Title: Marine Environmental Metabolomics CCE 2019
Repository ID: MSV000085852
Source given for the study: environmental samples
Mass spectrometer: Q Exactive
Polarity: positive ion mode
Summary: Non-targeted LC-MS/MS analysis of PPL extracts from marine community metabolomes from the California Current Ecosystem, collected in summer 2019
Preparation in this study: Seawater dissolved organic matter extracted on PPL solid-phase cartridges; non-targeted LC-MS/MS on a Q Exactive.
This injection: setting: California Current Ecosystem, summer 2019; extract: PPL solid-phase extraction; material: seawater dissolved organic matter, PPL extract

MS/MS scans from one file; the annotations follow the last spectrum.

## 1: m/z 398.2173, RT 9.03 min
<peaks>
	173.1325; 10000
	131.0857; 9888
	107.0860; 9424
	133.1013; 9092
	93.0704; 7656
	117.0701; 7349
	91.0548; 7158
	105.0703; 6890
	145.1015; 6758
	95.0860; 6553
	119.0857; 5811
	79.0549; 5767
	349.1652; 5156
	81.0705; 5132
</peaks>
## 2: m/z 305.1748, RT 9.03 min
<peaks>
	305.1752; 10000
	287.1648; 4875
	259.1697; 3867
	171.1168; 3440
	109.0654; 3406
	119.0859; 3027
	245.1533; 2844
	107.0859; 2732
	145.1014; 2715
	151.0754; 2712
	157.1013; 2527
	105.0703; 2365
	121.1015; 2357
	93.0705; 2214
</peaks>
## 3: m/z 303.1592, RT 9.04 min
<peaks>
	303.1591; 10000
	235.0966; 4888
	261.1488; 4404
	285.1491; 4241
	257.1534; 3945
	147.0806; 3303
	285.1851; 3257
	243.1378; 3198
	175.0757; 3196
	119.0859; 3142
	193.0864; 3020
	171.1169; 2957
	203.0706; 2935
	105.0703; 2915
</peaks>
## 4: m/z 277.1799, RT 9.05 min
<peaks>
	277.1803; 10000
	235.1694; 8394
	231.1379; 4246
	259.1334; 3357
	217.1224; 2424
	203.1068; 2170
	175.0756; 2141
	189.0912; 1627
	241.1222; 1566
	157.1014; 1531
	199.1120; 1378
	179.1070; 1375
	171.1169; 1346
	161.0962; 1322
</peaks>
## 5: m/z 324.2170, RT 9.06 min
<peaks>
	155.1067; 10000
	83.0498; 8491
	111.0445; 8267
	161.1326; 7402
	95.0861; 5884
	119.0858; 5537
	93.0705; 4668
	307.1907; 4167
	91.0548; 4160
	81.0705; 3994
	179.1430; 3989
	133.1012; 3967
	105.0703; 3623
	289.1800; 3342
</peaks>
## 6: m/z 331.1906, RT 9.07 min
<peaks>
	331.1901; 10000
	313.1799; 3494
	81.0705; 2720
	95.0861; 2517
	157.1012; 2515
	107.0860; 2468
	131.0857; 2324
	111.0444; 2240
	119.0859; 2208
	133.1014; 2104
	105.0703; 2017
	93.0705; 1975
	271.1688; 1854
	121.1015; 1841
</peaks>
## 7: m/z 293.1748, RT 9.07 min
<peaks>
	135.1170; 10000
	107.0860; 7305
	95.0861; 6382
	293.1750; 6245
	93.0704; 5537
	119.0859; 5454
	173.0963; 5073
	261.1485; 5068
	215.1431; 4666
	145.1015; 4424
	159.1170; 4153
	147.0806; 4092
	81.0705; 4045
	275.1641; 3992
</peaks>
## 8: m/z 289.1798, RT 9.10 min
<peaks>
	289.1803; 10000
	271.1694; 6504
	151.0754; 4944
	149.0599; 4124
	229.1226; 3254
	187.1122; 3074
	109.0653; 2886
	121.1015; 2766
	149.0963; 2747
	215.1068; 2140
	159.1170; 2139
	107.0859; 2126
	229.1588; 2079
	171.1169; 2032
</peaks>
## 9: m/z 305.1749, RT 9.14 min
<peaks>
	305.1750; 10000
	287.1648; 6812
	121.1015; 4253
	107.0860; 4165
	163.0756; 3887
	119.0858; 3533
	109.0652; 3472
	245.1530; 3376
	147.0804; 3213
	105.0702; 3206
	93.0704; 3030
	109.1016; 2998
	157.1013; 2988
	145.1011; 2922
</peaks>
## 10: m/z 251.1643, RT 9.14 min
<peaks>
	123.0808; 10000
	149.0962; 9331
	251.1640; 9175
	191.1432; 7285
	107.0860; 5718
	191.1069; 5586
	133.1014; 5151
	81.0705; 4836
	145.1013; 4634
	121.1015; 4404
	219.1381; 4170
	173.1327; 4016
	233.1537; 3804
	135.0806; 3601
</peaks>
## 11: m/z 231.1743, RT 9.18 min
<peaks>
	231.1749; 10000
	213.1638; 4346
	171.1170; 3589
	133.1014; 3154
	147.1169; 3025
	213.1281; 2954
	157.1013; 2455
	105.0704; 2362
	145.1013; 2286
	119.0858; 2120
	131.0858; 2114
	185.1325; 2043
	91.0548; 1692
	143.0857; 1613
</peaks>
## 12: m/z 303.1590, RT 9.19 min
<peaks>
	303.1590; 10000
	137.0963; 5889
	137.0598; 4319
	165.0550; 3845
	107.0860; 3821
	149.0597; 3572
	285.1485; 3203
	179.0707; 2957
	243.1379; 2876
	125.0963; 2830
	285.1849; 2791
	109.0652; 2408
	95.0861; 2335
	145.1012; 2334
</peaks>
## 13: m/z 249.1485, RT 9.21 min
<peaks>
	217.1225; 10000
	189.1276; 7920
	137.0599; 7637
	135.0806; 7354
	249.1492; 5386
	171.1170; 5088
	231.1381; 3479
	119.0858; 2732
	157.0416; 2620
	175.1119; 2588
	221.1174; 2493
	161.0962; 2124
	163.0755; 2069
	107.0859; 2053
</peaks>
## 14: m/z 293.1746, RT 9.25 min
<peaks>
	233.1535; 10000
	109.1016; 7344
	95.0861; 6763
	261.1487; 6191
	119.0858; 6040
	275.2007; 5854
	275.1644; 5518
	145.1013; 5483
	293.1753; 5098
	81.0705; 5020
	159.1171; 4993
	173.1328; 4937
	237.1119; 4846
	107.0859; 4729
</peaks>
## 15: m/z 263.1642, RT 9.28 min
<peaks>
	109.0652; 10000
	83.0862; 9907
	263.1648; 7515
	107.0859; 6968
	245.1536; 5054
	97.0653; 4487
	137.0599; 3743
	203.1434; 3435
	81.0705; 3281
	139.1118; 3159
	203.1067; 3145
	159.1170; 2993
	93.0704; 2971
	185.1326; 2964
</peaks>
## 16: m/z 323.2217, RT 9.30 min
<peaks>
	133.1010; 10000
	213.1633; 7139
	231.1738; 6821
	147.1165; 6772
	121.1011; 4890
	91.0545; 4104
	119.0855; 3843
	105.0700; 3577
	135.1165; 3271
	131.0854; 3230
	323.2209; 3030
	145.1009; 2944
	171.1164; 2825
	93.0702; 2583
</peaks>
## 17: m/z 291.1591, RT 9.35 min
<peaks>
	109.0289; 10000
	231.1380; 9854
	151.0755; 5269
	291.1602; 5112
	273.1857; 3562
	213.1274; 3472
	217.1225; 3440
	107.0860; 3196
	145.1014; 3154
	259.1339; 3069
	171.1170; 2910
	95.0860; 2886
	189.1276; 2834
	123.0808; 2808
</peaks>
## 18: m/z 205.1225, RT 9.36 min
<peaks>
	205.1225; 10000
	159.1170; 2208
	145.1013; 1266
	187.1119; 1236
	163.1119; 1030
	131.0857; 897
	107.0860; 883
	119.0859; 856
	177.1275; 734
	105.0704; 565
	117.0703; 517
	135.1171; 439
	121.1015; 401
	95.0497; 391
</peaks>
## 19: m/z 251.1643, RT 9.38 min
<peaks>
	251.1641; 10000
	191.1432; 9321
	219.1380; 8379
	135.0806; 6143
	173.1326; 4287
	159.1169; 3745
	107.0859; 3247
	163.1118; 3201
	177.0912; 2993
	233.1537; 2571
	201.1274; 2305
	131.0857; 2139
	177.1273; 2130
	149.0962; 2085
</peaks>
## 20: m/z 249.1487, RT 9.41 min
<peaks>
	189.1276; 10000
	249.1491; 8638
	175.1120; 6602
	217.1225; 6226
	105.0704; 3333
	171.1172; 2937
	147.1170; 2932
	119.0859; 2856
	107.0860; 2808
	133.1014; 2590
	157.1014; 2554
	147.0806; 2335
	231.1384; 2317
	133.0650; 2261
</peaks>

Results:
1 (398.2173): C20H32NO7+; most likely C20H28O7 as [M+NH4]+. No structure assigned.
Annotated peaks: 349.1652: C19H25O6+ (CH7NO lost); 173.1325: C13H17+; 131.0857: C10H11+; 119.0857: C9H11+; 117.0701: C9H9+; 107.0860: C8H11+; 105.0703: C8H9+; 95.0860: C7H11+; 93.0704: C7H9+; 91.0548: C7H7+; 81.0705: C6H9+; 79.0549: C6H7+
2 (305.1748): Ion formula C18H25O4+; adduct and structure open.
Annotated peaks: 305.1752: C18H25O4+ (precursor); 287.1648: C18H23O3+ (H2O lost); 259.1697: C17H23O2+ (CH2O2 lost); 245.1533: C16H21O2+ (C2H4O2 lost); 171.1168: C13H15+; 157.1013: C12H13+; 151.0754: C9H11O2+; 119.0859: C9H11+; 109.0654: C7H9O+; 107.0859: C8H11+; 105.0703: C8H9+; 93.0705: C7H9+
3 (303.1592): Ion formula C18H23O4+; adduct and structure open.
Annotated peaks: 303.1591: C18H23O4+ (precursor); 285.1491: C18H21O3+ (H2O lost); 261.1488: C16H21O3+ (C2H2O lost); 257.1534: C17H21O2+ (CH2O2 lost); 243.1378: C16H19O2+ (C2H4O2 lost); 235.0966: C13H15O4+ (C5H8 lost); 203.0706: C12H11O3+; 193.0864: C11H13O3+; 175.0757: C11H11O2+; 171.1169: C13H15+; 147.0806: C10H11O+; 119.0859: C9H11+; 105.0703: C8H9+
4 (277.1799): Ion formula C17H25O3+; adduct and structure open.
Annotated peaks: 277.1803: C17H25O3+ (precursor); 235.1694: C15H23O2+ (C2H2O lost); 231.1379: C15H19O2+ (C2H6O lost); 217.1224: C14H17O2+ (C3H8O lost); 203.1068: C13H15O2+ (C4H10O lost); 199.1120: C14H15O+ (C3H10O2 lost); 189.0912: C12H13O2+ (C5H12O lost); 179.1070: C11H15O2+ (C6H10O lost); 175.0756: C11H11O2+; 171.1169: C13H15+; 161.0962: C11H13O+; 157.1014: C12H13+
5 (324.2170): Ion formula C18H30NO4+; adduct and structure open.
Annotated peaks: 307.1907: C18H27O4+ (NH3 lost); 289.1800: C18H25O3+ (H2O + NH3 lost); 179.1430: C12H19O+; 161.1326: C12H17+; 155.1067: C9H15O2+; 119.0858: C9H11+; 111.0445: C6H7O2+; 105.0703: C8H9+; 95.0861: C7H11+; 93.0705: C7H9+; 91.0548: C7H7+; 83.0498: C5H7O+; 81.0705: C6H9+
6 (331.1906): Ion formula C20H27O4+; adduct and structure open.
Annotated peaks: 331.1901: C20H27O4+ (precursor); 313.1799: C20H25O3+ (H2O lost); 157.1012: C12H13+; 131.0857: C10H11+; 119.0859: C9H11+; 111.0444: C6H7O2+; 107.0860: C8H11+; 105.0703: C8H9+; 95.0861: C7H11+; 93.0705: C7H9+; 81.0705: C6H9+
7 (293.1748): Ion formula C17H25O4+; adduct and structure open.
Annotated peaks: 293.1750: C17H25O4+ (precursor); 275.1641: C17H23O3+ (H2O lost); 261.1485: C16H21O3+ (CH4O lost); 215.1431: C15H19O+ (C2H6O3 lost); 173.0963: C12H13O+; 159.1170: C12H15+; 147.0806: C10H11O+; 135.1170: C10H15+; 119.0859: C9H11+; 107.0860: C8H11+; 95.0861: C7H11+; 93.0704: C7H9+; 81.0705: C6H9+
8 (289.1798): Ion formula C18H25O3+; adduct and structure open.
Annotated peaks: 289.1803: C18H25O3+ (precursor); 271.1694: C18H23O2+ (H2O lost); 229.1588: C16H21O+ (C2H4O2 lost); 229.1226: C15H17O2+ (C3H8O lost); 215.1068: C14H15O2+ (C4H10O lost); 187.1122: C13H15O+; 171.1169: C13H15+; 159.1170: C12H15+; 151.0754: C9H11O2+; 149.0963: C10H13O+; 149.0599: C9H9O2+; 109.0653: C7H9O+; 107.0859: C8H11+
9 (305.1749): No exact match. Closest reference: parthenolide, C=C1C(=O)OC2C1CCC(C)=CCCC1(C)OC21 ([M+H]+ 249.1485), shifted by +56.0262 (+C3H4O). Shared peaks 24, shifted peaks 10. Likely C18H24O4, observed as [M+H]+. The link is tentative.
Annotated peaks: 305.1750: C18H25O4+ (precursor); 287.1648: C18H23O3+ (H2O lost); 157.1013: C12H13+; 147.0804: C10H11O+; 119.0858: C9H11+; 109.1016: C8H13+; 109.0652: C7H9O+; 107.0860: C8H11+; 105.0702: C8H9+; 93.0704: C7H9+
10 (251.1643): C15H23O3+; most likely C15H22O3 as [M+H]+. No structure assigned.
Annotated peaks: 251.1640: C15H23O3+ (precursor); 233.1537: C15H21O2+ (H2O lost); 219.1381: C14H19O2+ (CH4O lost); 191.1432: C13H19O+ (C2H4O2 lost); 191.1069: C12H15O2+ (C3H8O lost); 173.1327: C13H17+ (C2H6O3 lost); 149.0962: C10H13O+; 135.0806: C9H11O+; 123.0808: C8H11O+; 107.0860: C8H11+; 81.0705: C6H9+
11 (231.1743): Ion formula C16H23O+; adduct and structure open.
Annotated peaks: 231.1749: C16H23O+ (precursor); 213.1638: C16H21+ (H2O lost); 185.1325: C14H17+ (C2H6O lost); 171.1170: C13H15+ (C3H8O lost); 157.1013: C12H13+ (C4H10O lost); 147.1169: C11H15+ (C5H8O lost); 143.0857: C11H11+ (C5H12O lost); 131.0858: C10H11+; 119.0858: C9H11+; 105.0704: C8H9+; 91.0548: C7H7+
12 (303.1590): Ion formula C18H23O4+; adduct and structure open.
Annotated peaks: 303.1590: C18H23O4+ (precursor); 285.1485: C18H21O3+ (H2O lost); 243.1379: C16H19O2+ (C2H4O2 lost); 179.0707: C10H11O3+; 165.0550: C9H9O3+; 149.0597: C9H9O2+; 137.0963: C9H13O+; 137.0598: C8H9O2+; 125.0963: C8H13O+; 109.0652: C7H9O+; 107.0860: C8H11+; 95.0861: C7H11+
13 (249.1485): C15H21O3+; most likely C15H20O3 as [M+H]+. No structure assigned.
Annotated peaks: 249.1492: C15H21O3+ (precursor); 231.1381: C15H19O2+ (H2O lost); 221.1174: C13H17O3+ (C2H4 lost); 217.1225: C14H17O2+ (CH4O lost); 189.1276: C13H17O+ (C2H4O2 lost); 175.1119: C12H15O+ (C3H6O2 lost); 171.1170: C13H15+ (C2H6O3 lost); 163.0755: C10H11O2+ (C5H10O lost); 161.0962: C11H13O+ (C4H8O2 lost); 137.0599: C8H9O2+; 135.0806: C9H11O+; 119.0858: C9H11+; 107.0859: C8H11+
14 (293.1746): Ion formula C17H25O4+; adduct and structure open.
Annotated peaks: 293.1753: C17H25O4+ (precursor); 275.1644: C17H23O3+ (H2O lost); 261.1487: C16H21O3+ (CH4O lost); 237.1119: C13H17O4+ (C4H8 lost); 233.1535: C15H21O2+ (C2H4O2 lost); 173.1328: C13H17+; 159.1171: C12H15+; 119.0858: C9H11+; 109.1016: C8H13+; 107.0859: C8H11+; 95.0861: C7H11+; 81.0705: C6H9+
15 (263.1642): Ion formula C16H23O3+; adduct and structure open.
Annotated peaks: 263.1648: C16H23O3+ (precursor); 245.1536: C16H21O2+ (H2O lost); 203.1434: C14H19O+ (C2H4O2 lost); 203.1067: C13H15O2+ (C3H8O lost); 185.1326: C14H17+ (C2H6O3 lost); 159.1170: C12H15+; 139.1118: C9H15O+; 137.0599: C8H9O2+; 109.0652: C7H9O+; 107.0859: C8H11+; 97.0653: C6H9O+; 93.0704: C7H9+; 83.0862: C6H11+; 81.0705: C6H9+
16 (323.2217): Ion formula C19H31O4+; adduct and structure open.
Annotated peaks: 323.2209: C19H31O4+ (precursor); 171.1164: C13H15+; 147.1165: C11H15+; 135.1165: C10H15+; 131.0854: C10H11+; 119.0855: C9H11+; 105.0700: C8H9+; 93.0702: C7H9+; 91.0545: C7H7+
17 (291.1591): C17H23O4+; most likely C17H22O4 as [M+H]+. No structure assigned.
Candidates for C17H22O4 [M+H]+, with the chance of each: 23% COC(=O)C1(C)CCCC2(C)c3cc(=O)occ3CCC12; 77% none of these
Annotated peaks: 291.1602: C17H23O4+ (precursor); 259.1339: C16H19O3+ (CH4O lost); 231.1380: C15H19O2+ (C2H4O2 lost); 217.1225: C14H17O2+ (C3H6O2 lost); 213.1274: C15H17O+ (C2H6O3 lost); 189.1276: C13H17O+; 171.1170: C13H15+; 151.0755: C9H11O2+; 123.0808: C8H11O+; 109.0289: C6H5O2+; 107.0860: C8H11+; 95.0860: C7H11+
18 (205.1225): Ion formula C13H17O2+; adduct and structure open.
Annotated peaks: 205.1225: C13H17O2+ (precursor); 187.1119: C13H15O+ (H2O lost); 177.1275: C12H17O+ (CO lost); 163.1119: C11H15O+ (C2H2O lost); 159.1170: C12H15+ (CH2O2 lost); 135.1171: C10H15+ (C3H2O2 lost); 131.0857: C10H11+ (C3H6O2 lost); 119.0859: C9H11+ (C4H6O2 lost); 117.0703: C9H9+ (C4H8O2 lost); 107.0860: C8H11+ (C5H6O2 lost); 105.0704: C8H9+; 95.0497: C6H7O+
19 (251.1643): C15H23O3+; most likely C15H22O3 as [M+H]+. No structure assigned.
Annotated peaks: 251.1641: C15H23O3+ (precursor); 233.1537: C15H21O2+ (H2O lost); 219.1380: C14H19O2+ (CH4O lost); 201.1274: C14H17O+ (CH6O2 lost); 191.1432: C13H19O+ (C2H4O2 lost); 177.1273: C12H17O+ (C3H6O2 lost); 177.0912: C11H13O2+ (C4H10O lost); 173.1326: C13H17+ (C2H6O3 lost); 163.1118: C11H15O+ (C4H8O2 lost); 159.1169: C12H15+ (C3H8O3 lost); 149.0962: C10H13O+; 135.0806: C9H11O+; 131.0857: C10H11+; 107.0859: C8H11+
20 (249.1487): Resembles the [M+H-2H2O]+ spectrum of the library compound (COC(=O)C1=CC(O)C23OOC1CC2(C)CCC3C(C)C, m/z 261.1485); the precursor differs by -C. 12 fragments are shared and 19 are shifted. That gives C15H21O3+. The scaffold is a hypothesis.
Annotated peaks: 249.1491: C15H21O3+ (precursor); 231.1384: C15H19O2+ (H2O lost); 217.1225: C14H17O2+ (CH4O lost); 189.1276: C13H17O+ (C2H4O2 lost); 175.1120: C12H15O+ (C3H6O2 lost); 171.1172: C13H15+ (C2H6O3 lost); 157.1014: C12H13+ (C3H8O3 lost); 147.1170: C11H15+; 147.0806: C10H11O+; 133.0650: C9H9O+; 119.0859: C9H11+; 107.0860: C8H11+; 105.0704: C8H9+
